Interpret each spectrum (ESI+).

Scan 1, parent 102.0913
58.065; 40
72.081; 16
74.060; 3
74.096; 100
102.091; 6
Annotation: The ion is C5H12NO+. RT 14.0 min.

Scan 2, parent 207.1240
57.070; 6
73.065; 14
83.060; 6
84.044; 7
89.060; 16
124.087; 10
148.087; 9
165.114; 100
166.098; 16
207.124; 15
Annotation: The ion is C10H15N4O+. RT 14.1 min.

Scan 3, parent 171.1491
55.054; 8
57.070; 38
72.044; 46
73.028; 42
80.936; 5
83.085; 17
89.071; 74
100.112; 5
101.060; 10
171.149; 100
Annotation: C9H19N2O+; most likely C9H18N2O as [M+H]+. No structure assigned. RT 13.7 min.
Possible structures for C9H18N2O [M+H]+ (probability): 3-Cyclohexyl-1,1-dimethylurea, CN(C)C(=O)NC1CCCCC1, p=0.35; none of these, p=0.65

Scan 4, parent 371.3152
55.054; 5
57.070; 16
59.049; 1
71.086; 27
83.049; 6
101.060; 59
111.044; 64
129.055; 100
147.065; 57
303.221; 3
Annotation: [M+H]+, C22H42O4, CCCCC(CC)COC(=O)CCCCC(=O)OCC(CC)CCCC, Di(2-ethylhexyl) adipate [level 2]. Class: Lipids and lipid-like molecules / Fatty Acyls. RT 13.8 min.

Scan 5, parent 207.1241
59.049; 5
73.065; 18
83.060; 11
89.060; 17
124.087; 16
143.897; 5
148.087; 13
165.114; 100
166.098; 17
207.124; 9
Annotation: The ion is C10H15N4O+. RT 13.9 min.

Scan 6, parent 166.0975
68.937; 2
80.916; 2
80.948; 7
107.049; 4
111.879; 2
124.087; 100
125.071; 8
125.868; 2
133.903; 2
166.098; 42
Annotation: C8H12N3O+; most likely C8H11N3O as [M+H]+. No structure assigned. Class: Organonitrogen compounds. RT 13.8 min.
Possible structures for C8H11N3O [M+H]+ (probability): N-(2,5-dimethylpyrimidin-4-yl)acetamide, CC(=O)Nc1nc(C)ncc1C (in silico), p=0.08; N-(2,6-dimethylpyrimidin-4-yl)acetamide, CC(=O)Nc1cc(C)nc(C)n1 (in silico), p=0.06; N-(4,6-dimethylpyrimidin-2-yl)acetamide, CC(=O)Nc1nc(C)cc(C)n1, p=0.06; none of these, p=0.80

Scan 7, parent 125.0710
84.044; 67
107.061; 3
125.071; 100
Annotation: The ion is C6H9N2O+. Class: Diazines. RT 13.9 min.

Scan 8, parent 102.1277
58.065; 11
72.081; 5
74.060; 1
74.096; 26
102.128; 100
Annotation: C6H16N+; most likely C6H15N as [M+H]+. No structure assigned. Class: Organonitrogen compounds. RT 14.2 min.
Possible structures for C6H15N [M+H]+ (probability): Triethylamine, CCN(CC)CC, p=0.45; none of these, p=0.55

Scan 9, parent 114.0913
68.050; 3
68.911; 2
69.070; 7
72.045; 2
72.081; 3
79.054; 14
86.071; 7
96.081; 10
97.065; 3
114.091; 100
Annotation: C6H12NO+; most likely C6H11NO as [M+H]+. No structure assigned. RT 13.7 min.
Possible structures for C6H11NO [M+H]+ (probability): Caprolactam, OC1=NCCCCC1, p=0.35; none of these, p=0.65

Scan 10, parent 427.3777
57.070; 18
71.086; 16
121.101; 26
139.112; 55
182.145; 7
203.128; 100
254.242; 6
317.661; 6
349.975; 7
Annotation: C26H51O4+; most likely C26H50O4 as [M+H]+. No structure assigned. Class: Fatty Acyls. RT 14.3 min.
Possible structures for C26H50O4 [M+H]+ (probability): bis (2ethylhexyl) sebacate, CCCCC(CC)COC(=O)CCCCCCCCC(=O)OCC(CC)CCCC, p=0.30; Dioctyl sebacate, CCCCCCCCOC(=O)CCCCCCCCC(=O)OCCCCCCCC, p=0.15; bis(6-methylheptyl) decanedioate, CC(C)CCCCCOC(=O)CCCCCCCCC(=O)OCCCCCC(C)C, p=0.05; bis(2,2,4-trimethylpentyl) decanedioate, CC(C)CC(C)(C)COC(=O)CCCCCCCCC(=O)OCC(C)(C)CC(C)C, p=0.03; none of these, p=0.47

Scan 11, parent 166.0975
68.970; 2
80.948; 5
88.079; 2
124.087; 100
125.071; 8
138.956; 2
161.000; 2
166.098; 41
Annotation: C8H12N3O+; most likely C8H11N3O as [M+H]+. No structure assigned. Class: Organonitrogen compounds. RT 14.0 min.
Possible structures for C8H11N3O [M+H]+ (probability): N-(2,5-dimethylpyrimidin-4-yl)acetamide, CC(=O)Nc1nc(C)ncc1C (in silico), p=0.08; N-(2,6-dimethylpyrimidin-4-yl)acetamide, CC(=O)Nc1cc(C)nc(C)n1 (in silico), p=0.06; N-(4,6-dimethylpyrimidin-2-yl)acetamide, CC(=O)Nc1nc(C)cc(C)n1, p=0.06; none of these, p=0.80

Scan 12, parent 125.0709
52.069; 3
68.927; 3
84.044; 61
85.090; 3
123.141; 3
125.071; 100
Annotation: The ion is C6H9N2O+. RT 14.2 min.

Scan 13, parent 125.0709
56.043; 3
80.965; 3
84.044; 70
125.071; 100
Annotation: The ion is C6H9N2O+. RT 14.0 min.

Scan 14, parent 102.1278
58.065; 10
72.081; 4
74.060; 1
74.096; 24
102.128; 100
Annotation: C6H16N+; most likely C6H15N as [M+H]+. No structure assigned. Class: Organonitrogen compounds. RT 13.9 min.
Possible structures for C6H15N [M+H]+ (probability): Triethylamine, CCN(CC)CC, p=0.45; none of these, p=0.55

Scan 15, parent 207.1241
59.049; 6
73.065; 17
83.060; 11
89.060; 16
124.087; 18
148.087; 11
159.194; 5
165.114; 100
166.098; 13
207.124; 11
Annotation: The ion is C10H15N4O+. RT 13.7 min.

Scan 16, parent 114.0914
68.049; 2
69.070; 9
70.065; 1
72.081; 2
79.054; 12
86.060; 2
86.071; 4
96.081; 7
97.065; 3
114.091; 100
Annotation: C6H12NO+; most likely C6H11NO as [M+H]+. No structure assigned. RT 14.2 min.
Possible structures for C6H11NO [M+H]+ (probability): Caprolactam, OC1=NCCCCC1, p=0.35; none of these, p=0.65

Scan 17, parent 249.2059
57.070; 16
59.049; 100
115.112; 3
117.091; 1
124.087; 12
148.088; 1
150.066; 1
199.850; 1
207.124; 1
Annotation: C13H29O4+; most likely C13H28O4 as [M+H]+. No structure assigned. Class: Organooxygen compounds. RT 13.8 min.
Possible structures for C13H28O4 [M+H]+ (probability): Tri(propylene glycol) butyl ether, CCCCOCC(C)OCC(C)OCC(C)O, p=0.11; 2-[2-(2-butoxypropoxy)propoxy]propan-1-ol, CCCCOC(C)COC(C)COC(C)CO, p=0.04; 3-[3-(3-butoxypropoxy)propoxy]propan-1-ol, CCCCOCCCOCCCOCCCO, p=0.03; none of these, p=0.82

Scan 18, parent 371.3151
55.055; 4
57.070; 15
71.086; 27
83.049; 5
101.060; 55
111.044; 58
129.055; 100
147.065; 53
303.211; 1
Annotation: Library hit: Di(2-ethylhexyl) adipate; C22H42O4; [M+H]+; CCCCC(CC)COC(=O)CCCCC(=O)OCC(CC)CCCC. Belongs to Fatty Acyls. RT 14.0 min.

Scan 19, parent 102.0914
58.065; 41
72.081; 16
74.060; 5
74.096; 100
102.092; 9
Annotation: The ion is C5H12NO+. RT 14.1 min.

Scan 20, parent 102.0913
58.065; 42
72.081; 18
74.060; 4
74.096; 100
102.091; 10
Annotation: The ion is C5H12NO+. RT 14.3 min.

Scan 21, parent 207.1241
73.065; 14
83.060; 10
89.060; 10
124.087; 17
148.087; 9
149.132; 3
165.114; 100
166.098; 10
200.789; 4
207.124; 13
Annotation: The ion is C10H15N4O+. RT 14.2 min.

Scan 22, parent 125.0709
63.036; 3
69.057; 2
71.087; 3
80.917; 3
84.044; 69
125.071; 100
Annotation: The ion is C6H9N2O+. RT 13.7 min.

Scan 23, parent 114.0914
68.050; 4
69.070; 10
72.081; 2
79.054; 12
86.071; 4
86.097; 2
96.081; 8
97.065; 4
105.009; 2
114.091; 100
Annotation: C6H12NO+; most likely C6H11NO as [M+H]+. No structure assigned. RT 13.8 min.
Possible structures for C6H11NO [M+H]+ (probability): Caprolactam, OC1=NCCCCC1, p=0.35; none of these, p=0.65

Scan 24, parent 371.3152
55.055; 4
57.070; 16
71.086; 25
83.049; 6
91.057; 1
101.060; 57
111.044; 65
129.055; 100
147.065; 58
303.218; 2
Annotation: Level 2: Di(2-ethylhexyl) adipate | C22H42O4 | [M+H]+ | CCCCC(CC)COC(=O)CCCCC(=O)OCC(CC)CCCC Stereochemistry is not determined. Class: Lipids and lipid-like molecules > Fatty Acyls. RT 14.1 min.

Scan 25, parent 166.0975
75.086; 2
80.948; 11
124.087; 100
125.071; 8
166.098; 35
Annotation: C8H12N3O+; most likely C8H11N3O as [M+H]+. No structure assigned. Class: Organonitrogen compounds. RT 14.1 min.

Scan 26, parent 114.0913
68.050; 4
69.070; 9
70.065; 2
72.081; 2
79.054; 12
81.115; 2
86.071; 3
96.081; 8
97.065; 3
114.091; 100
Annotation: C6H12NO+; most likely C6H11NO as [M+H]+. No structure assigned. RT 14.0 min.
Possible structures for C6H11NO [M+H]+ (probability): Caprolactam, OC1=NCCCCC1, p=0.35; none of these, p=0.65

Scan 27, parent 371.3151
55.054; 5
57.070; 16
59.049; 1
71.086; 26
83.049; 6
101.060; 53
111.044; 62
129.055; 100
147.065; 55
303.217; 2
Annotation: [M+H]+ of Di(2-ethylhexyl) adipate (C22H42O4); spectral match. CCCCC(CC)COC(=O)CCCCC(=O)OCC(CC)CCCC. Belongs to Fatty Acyls. RT 14.3 min.

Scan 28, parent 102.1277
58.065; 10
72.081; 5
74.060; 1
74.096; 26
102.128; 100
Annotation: C6H16N+; most likely C6H15N as [M+H]+. No structure assigned. Class: Organonitrogen compounds. RT 13.7 min.
Possible structures for C6H15N [M+H]+ (probability): Triethylamine, CCN(CC)CC, p=0.45; none of these, p=0.55

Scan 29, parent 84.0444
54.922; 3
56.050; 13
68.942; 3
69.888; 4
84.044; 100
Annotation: C4H6NO+; most likely C4H5NO as [M+H]+. No structure assigned. RT 14.1 min.
Possible structures for C4H5NO [M+H]+ (probability): allyl isocyanate, C=CCN=C=O, p=0.08; 3-methylideneazetidin-2-one, C=C1CNC1=O, p=0.05; 3-ethenylaziridin-2-one, C=CC1NC1=O, p=0.04; none of these, p=0.83

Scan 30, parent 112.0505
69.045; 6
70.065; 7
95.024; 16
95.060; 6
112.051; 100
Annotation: C4H6N3O+; most likely C4H5N3O as [M+H]+. No structure assigned. RT 14.1 min.
Possible structures for C4H5N3O [M+H]+ (probability): Cytosine, N=c1ccnc(O)[nH]1, p=0.41; Imexon, NC1=NC(=O)N2CC12, p=0.04; none of these, p=0.55

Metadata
Organism or sample type: Komagataella phaffii
Instrument: Q Exactive HF
Method: HILIC BEH Amide, positive mode, Q Exactive HF, ddMS2
Project: Komagataella phaffii metabolites BEH Amide 10mM HCOONH4 17min
Repository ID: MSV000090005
